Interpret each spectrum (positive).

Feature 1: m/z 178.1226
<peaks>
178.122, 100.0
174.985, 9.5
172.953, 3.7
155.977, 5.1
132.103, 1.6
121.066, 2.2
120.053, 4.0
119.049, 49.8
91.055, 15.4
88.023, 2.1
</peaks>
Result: Ion formula C11H16NO+; adduct and structure open. RT 189 s.
Assigned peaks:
178.122 = C11H16NO+ (precursor)
121.066 = C8H9O+ (C3H7N lost)
119.049 = C8H7O+ (C3H9N lost)
91.055 = C7H7+ (C4H9NO lost)

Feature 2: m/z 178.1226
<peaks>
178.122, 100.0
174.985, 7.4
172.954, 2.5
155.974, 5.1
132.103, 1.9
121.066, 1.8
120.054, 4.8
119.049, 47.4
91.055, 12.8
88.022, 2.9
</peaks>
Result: Ion formula C11H16NO+; adduct and structure open. RT 194 s.
Assigned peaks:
178.122 = C11H16NO+ (precursor)
119.049 = C8H7O+ (C3H9N lost)
91.055 = C7H7+ (C4H9NO lost)

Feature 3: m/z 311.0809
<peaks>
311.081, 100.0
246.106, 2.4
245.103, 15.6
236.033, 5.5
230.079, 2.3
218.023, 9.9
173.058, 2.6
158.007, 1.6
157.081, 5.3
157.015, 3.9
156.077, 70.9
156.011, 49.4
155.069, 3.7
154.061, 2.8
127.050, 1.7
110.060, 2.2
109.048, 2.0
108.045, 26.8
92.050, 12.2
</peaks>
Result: Neutral formula C12H14N4O4S ([M+H]+); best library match Sulfadimethoxine, SMILES COc1cc(NS(=O)(=O)c2ccc(N)cc2)nc(OC)n1. Alternative with the same formula: Sulfadoxine (COc1ncnc(NS(=O)(=O)c2ccc(N)cc2)c1OC). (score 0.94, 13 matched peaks). RT 204 s.
Assigned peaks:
311.081 = C12H15N4O4S+ (precursor)
245.103 = C12H13N4O2+ (H2O2S lost)
156.077 = C6H10N3O2+
156.011 = C6H6NO2S+
154.061 = C6H8N3O2+
127.050 = C5H7N2O2+
110.060 = C6H8NO+
108.045 = C6H6NO+
92.050 = C6H6N+

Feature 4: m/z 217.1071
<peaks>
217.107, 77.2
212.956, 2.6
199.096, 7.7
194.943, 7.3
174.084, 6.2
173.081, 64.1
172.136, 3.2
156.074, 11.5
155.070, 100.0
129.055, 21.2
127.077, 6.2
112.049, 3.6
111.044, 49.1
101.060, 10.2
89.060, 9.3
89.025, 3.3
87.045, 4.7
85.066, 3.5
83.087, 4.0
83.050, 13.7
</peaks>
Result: Ion formula C10H17O5+; adduct and structure open. RT 194 s.
Assigned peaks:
217.107 = C10H17O5+ (precursor)
199.096 = C10H15O4+ (H2O lost)
173.081 = C8H13O4+ (C2H4O lost)
155.070 = C8H11O3+ (C2H6O2 lost)
129.055 = C6H9O3+ (C4H8O2 lost)
127.077 = C7H11O2+ (C3H6O3 lost)
111.044 = C6H7O2+
101.060 = C5H9O2+
89.060 = C4H9O2+
87.045 = C4H7O2+
83.087 = C6H11+
83.050 = C5H7O+

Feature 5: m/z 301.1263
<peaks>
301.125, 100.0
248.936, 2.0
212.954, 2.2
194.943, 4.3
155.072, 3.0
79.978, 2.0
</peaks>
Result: Unassigned. RT 193 s.

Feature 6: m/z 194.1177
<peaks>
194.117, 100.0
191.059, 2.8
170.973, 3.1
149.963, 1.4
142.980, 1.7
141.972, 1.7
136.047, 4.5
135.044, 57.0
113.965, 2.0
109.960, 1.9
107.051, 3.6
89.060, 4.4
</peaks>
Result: Ion formula C11H16NO2+; adduct and structure open. RT 188 s.
Assigned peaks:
194.117 = C11H16NO2+ (precursor)
135.044 = C8H7O2+ (C3H9N lost)
107.051 = C7H7O+ (C4H9NO lost)

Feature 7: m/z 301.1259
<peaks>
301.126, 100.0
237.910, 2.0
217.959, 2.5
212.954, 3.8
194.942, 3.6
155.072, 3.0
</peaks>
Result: Unassigned. RT 200 s.

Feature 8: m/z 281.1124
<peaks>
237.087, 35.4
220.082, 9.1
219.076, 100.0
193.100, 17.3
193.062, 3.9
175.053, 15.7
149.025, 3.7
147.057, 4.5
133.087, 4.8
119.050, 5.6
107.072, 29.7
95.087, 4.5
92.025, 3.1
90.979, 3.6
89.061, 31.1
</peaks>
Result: No confident match or formula. RT 204 s.

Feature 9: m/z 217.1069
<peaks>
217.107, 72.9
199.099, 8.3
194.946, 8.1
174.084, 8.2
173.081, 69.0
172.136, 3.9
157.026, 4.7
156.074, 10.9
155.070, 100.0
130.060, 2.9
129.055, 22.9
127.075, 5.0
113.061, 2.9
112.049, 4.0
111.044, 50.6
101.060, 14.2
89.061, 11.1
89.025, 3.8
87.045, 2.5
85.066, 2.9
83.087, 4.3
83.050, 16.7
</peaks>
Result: Ion formula C10H17O5+; adduct and structure open. RT 199 s.
Assigned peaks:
217.107 = C10H17O5+ (precursor)
199.099 = C10H15O4+ (H2O lost)
173.081 = C8H13O4+ (C2H4O lost)
155.070 = C8H11O3+ (C2H6O2 lost)
129.055 = C6H9O3+ (C4H8O2 lost)
127.075 = C7H11O2+ (C3H6O3 lost)
111.044 = C6H7O2+
101.060 = C5H9O2+
89.061 = C4H9O2+
83.087 = C6H11+
83.050 = C5H7O+

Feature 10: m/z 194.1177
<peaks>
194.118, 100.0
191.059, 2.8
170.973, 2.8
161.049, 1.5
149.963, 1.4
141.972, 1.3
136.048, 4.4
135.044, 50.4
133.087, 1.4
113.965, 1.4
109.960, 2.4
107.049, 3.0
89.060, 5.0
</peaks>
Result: Ion formula C11H16NO2+; adduct and structure open. RT 205 s.
Assigned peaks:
194.118 = C11H16NO2+ (precursor)
135.044 = C8H7O2+ (C3H9N lost)
107.049 = C7H7O+ (C4H9NO lost)

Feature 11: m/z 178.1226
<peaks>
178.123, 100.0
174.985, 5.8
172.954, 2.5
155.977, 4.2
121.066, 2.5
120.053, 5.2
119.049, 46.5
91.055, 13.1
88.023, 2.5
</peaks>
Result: Ion formula C11H16NO+; adduct and structure open. RT 200 s.
Assigned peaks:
178.123 = C11H16NO+ (precursor)
121.066 = C8H9O+ (C3H7N lost)
119.049 = C8H7O+ (C3H9N lost)
91.055 = C7H7+ (C4H9NO lost)

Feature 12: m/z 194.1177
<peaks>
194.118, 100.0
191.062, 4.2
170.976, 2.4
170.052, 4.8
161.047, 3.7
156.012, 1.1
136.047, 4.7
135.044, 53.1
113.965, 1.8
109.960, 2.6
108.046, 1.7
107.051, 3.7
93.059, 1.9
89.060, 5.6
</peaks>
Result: Ion formula C11H16NO2+; adduct and structure open. RT 199 s.
Assigned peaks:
194.118 = C11H16NO2+ (precursor)
135.044 = C8H7O2+ (C3H9N lost)
107.051 = C7H7O+ (C4H9NO lost)

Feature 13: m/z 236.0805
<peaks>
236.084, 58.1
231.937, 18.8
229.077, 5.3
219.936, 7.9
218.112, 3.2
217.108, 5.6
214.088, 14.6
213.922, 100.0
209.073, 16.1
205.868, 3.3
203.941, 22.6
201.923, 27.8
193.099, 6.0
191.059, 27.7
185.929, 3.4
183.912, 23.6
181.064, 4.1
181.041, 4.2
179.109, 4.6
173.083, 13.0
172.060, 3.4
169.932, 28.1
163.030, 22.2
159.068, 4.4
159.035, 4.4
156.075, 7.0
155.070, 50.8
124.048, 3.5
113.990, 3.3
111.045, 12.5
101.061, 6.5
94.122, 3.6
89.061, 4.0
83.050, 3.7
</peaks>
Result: Unknown. RT 188 s.

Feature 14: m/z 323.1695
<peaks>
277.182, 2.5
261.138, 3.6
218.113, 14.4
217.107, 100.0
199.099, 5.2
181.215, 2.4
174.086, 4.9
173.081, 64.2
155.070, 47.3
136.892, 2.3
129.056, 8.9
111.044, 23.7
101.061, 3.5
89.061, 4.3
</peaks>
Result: Ion formula C14H27O8+; adduct and structure open. RT 198 s.
Assigned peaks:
217.107 = C10H17O5+
173.081 = C8H13O4+
155.070 = C8H11O3+
129.056 = C6H9O3+
111.044 = C6H7O2+
89.061 = C4H9O2+

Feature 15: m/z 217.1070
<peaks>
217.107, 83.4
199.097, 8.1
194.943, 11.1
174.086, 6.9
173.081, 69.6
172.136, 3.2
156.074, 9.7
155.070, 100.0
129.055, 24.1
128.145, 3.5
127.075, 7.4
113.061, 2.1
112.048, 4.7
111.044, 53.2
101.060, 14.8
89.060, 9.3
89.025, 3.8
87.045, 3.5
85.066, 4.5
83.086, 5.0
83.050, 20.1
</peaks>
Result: Ion formula C10H17O5+; adduct and structure open. RT 188 s.
Assigned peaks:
217.107 = C10H17O5+ (precursor)
199.097 = C10H15O4+ (H2O lost)
173.081 = C8H13O4+ (C2H4O lost)
155.070 = C8H11O3+ (C2H6O2 lost)
129.055 = C6H9O3+ (C4H8O2 lost)
127.075 = C7H11O2+ (C3H6O3 lost)
111.044 = C6H7O2+
101.060 = C5H9O2+
89.060 = C4H9O2+
85.066 = C5H9O+
83.086 = C6H11+
83.050 = C5H7O+

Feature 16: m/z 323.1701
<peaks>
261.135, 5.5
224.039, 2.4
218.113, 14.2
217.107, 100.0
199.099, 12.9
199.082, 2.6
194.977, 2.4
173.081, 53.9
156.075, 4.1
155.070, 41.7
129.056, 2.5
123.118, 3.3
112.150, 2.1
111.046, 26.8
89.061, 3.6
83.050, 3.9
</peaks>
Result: Ion formula C14H27O8+; adduct and structure open. RT 193 s.
Assigned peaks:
261.135 = C12H21O6+ (C2H6O2 lost)
217.107 = C10H17O5+
173.081 = C8H13O4+
155.070 = C8H11O3+
111.046 = C6H7O2+

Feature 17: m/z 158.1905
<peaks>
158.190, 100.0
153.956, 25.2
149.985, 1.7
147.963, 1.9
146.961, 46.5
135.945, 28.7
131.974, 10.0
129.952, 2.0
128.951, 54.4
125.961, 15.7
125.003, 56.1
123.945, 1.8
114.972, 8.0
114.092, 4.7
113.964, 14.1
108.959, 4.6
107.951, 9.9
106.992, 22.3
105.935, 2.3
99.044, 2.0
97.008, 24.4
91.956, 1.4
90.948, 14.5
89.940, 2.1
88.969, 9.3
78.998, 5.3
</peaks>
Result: Unknown. RT 191 s.

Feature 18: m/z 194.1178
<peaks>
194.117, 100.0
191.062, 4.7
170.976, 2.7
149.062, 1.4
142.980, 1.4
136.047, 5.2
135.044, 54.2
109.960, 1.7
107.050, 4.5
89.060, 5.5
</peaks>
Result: Ion formula C11H16NO2+; adduct and structure open. RT 194 s.
Assigned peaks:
194.117 = C11H16NO2+ (precursor)
135.044 = C8H7O2+ (C3H9N lost)
107.050 = C7H7O+ (C4H9NO lost)

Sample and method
Source: Homo sapiens
Acquired on: Q Exactive
Study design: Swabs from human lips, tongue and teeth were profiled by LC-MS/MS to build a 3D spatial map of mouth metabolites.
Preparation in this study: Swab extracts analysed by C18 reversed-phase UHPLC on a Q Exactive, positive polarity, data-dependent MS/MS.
Material: mouth swab
Method: C18 RP-UHPLC, Q Exactive, positive mode
Study: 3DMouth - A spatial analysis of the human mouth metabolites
Keywords: Human, Swab, Mouth, Teeth
